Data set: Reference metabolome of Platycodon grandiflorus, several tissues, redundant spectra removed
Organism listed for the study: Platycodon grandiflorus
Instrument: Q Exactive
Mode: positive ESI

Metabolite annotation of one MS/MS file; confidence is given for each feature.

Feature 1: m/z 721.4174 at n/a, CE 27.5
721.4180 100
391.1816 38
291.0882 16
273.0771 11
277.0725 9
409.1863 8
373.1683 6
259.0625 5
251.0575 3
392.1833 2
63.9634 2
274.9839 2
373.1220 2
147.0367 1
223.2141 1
Not annotated.

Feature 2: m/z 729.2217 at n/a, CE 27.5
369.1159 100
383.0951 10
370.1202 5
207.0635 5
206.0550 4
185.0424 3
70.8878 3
Not annotated.

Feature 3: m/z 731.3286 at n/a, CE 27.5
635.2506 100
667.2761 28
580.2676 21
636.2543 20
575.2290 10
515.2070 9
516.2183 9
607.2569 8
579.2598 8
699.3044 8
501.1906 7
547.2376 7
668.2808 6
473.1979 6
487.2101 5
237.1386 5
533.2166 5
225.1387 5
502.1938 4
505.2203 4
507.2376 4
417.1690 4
Unassigned.

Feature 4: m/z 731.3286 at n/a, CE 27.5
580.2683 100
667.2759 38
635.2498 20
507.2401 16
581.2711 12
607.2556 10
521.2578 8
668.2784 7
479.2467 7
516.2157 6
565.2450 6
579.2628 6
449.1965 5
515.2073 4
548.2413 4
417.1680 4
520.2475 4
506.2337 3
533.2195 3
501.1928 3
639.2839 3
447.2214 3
No confident match or formula.

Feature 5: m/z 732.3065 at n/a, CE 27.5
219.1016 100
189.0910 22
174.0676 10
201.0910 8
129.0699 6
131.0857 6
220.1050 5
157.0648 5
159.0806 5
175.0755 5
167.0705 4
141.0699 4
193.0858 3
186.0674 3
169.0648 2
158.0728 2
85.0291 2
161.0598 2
Ion C33H50NO17+, likely [M+NH4]+ of C33H46O17; structure open. (p = 0.98).
Assigned peaks: 219.1016: C13H15O3+; 201.0910: C13H13O2+; 189.0910: C12H13O2+; 175.0755: C11H11O2+; 174.0676: C11H10O2+•; 167.0705: C9H11O3+; 159.0806: C11H11O+; 157.0648: C11H9O+; 131.0857: C10H11+; 129.0699: C10H9+

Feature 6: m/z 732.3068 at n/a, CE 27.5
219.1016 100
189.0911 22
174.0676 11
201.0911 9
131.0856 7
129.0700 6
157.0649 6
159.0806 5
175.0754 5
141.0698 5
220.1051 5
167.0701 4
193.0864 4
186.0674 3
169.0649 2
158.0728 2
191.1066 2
Ion C33H50NO17+, likely [M+NH4]+ of C33H46O17; structure open. (p = 0.98).
Assigned peaks: 219.1016: C13H15O3+; 201.0911: C13H13O2+; 189.0911: C12H13O2+; 175.0754: C11H11O2+; 174.0676: C11H10O2+•; 159.0806: C11H11O+; 157.0649: C11H9O+; 141.0698: C11H9+; 131.0856: C10H11+; 129.0700: C10H9+

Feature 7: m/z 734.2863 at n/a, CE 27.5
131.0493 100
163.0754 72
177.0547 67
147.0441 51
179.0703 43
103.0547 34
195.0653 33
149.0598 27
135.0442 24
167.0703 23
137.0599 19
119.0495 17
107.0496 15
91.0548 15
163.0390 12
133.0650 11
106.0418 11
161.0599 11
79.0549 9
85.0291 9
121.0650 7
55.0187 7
Ion C32H48NO18+, likely [M+NH4]+ of C32H44O18; structure open. (p = 1.00).
Assigned peaks: 195.0653: C10H11O4+; 179.0703: C10H11O3+; 177.0547: C10H9O3+; 167.0703: C9H11O3+; 163.0754: C10H11O2+; 163.0390: C9H7O3+; 161.0599: C10H9O2+; 149.0598: C9H9O2+; 147.0441: C9H7O2+; 137.0599: C8H9O2+; 135.0442: C8H7O2+; 133.0650: C9H9O+; 131.0493: C9H7O+; 121.0650: C8H9O+; 119.0495: C8H7O+; 107.0496: C7H7O+; 106.0418: C7H6O+•; 103.0547: C8H7+; 91.0548: C7H7+; 85.0291: C4H5O2+; 79.0549: C6H7+; 55.0187: C3H3O+

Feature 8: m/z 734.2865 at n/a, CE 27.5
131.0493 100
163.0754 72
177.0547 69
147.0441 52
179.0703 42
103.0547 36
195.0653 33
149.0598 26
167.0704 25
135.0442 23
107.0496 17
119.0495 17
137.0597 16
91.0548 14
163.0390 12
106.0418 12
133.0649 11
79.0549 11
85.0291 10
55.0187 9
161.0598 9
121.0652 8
Ion C32H48NO18+, likely [M+NH4]+ of C32H44O18; structure open. (p = 1.00).
Assigned peaks: 195.0653: C10H11O4+; 179.0703: C10H11O3+; 177.0547: C10H9O3+; 167.0704: C9H11O3+; 163.0754: C10H11O2+; 163.0390: C9H7O3+; 161.0598: C10H9O2+; 149.0598: C9H9O2+; 147.0441: C9H7O2+; 137.0597: C8H9O2+; 135.0442: C8H7O2+; 133.0649: C9H9O+; 131.0493: C9H7O+; 121.0652: C8H9O+; 119.0495: C8H7O+; 107.0496: C7H7O+; 106.0418: C7H6O+•; 103.0547: C8H7+; 91.0548: C7H7+; 85.0291: C4H5O2+; 79.0549: C6H7+; 55.0187: C3H3O+

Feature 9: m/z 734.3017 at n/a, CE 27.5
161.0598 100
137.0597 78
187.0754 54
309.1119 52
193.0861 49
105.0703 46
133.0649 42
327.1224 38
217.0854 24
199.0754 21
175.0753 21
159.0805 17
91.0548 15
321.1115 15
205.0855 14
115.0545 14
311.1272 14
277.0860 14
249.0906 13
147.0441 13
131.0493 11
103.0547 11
Ion C36H48NO15+, likely [M+NH4]+ of C36H44O15; structure open. (p = 0.92).
Assigned peaks: 327.1224: C19H19O5+; 309.1119: C19H17O4+; 277.0860: C18H13O3+; 205.0855: C12H13O3+; 199.0754: C13H11O2+; 193.0861: C11H13O3+; 187.0754: C12H11O2+; 175.0753: C11H11O2+; 161.0598: C10H9O2+; 159.0805: C11H11O+; 147.0441: C9H7O2+; 137.0597: C8H9O2+; 133.0649: C9H9O+; 131.0493: C9H7O+; 115.0545: C9H7+; 105.0703: C8H9+; 103.0547: C8H7+; 91.0548: C7H7+

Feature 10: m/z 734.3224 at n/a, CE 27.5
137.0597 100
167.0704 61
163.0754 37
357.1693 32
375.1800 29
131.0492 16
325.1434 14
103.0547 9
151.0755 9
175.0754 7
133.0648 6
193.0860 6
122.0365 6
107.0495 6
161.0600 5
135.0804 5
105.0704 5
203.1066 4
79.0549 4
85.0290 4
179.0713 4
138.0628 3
Level 3: related to the [M+NH4]+ ion of Secoisolariciresinol diglucoside, COc1cc(CC(COC2OC(CO)C(O)C(O)C2O)C(COC2OC(CO)C(O)C(O)C2O)Cc2ccc(O)c(OC)c2)ccc1O, with +CH2O (+30.0106 Da). Formula C33H48O17, [M+NH4]+. The link is tentative.
Assigned peaks: 375.1800: C21H27O6+; 325.1434: C20H21O4+; 203.1066: C13H15O2+; 193.0860: C11H13O3+; 179.0713: C10H11O3+; 175.0754: C11H11O2+; 167.0704: C9H11O3+; 163.0754: C10H11O2+; 161.0600: C10H9O2+; 151.0755: C9H11O2+; 137.0597: C8H9O2+; 135.0804: C9H11O+; 133.0648: C9H9O+; 131.0492: C9H7O+; 107.0495: C7H7O+; 105.0704: C8H9+; 103.0547: C8H7+; 85.0290: C4H5O2+

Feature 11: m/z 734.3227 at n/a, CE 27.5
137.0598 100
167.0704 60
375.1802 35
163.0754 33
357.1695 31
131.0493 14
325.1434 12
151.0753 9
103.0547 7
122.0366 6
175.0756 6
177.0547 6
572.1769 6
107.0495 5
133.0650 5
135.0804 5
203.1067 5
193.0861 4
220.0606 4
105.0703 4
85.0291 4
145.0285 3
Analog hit: Secoisolariciresinol diglucoside | COc1cc(CC(COC2OC(CO)C(O)C(O)C2O)C(COC2OC(CO)C(O)C(O)C2O)Cc2ccc(O)c(OC)c2)ccc1O | [M+NH4]+ | delta +30.0106 | +CH2O. Likely C33H48O17, observed as [M+NH4]+. Treat the relationship as a lead only.
Assigned peaks: 375.1802: C21H27O6+; 357.1695: C21H25O5+; 325.1434: C20H21O4+; 203.1067: C13H15O2+; 193.0861: C11H13O3+; 175.0756: C11H11O2+; 167.0704: C9H11O3+; 163.0754: C10H11O2+; 151.0753: C9H11O2+; 137.0598: C8H9O2+; 135.0804: C9H11O+; 133.0650: C9H9O+; 131.0493: C9H7O+; 107.0495: C7H7O+; 105.0703: C8H9+; 103.0547: C8H7+; 85.0291: C4H5O2+

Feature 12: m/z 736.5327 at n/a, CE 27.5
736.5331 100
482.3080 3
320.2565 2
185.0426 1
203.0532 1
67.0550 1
No confident match or formula.
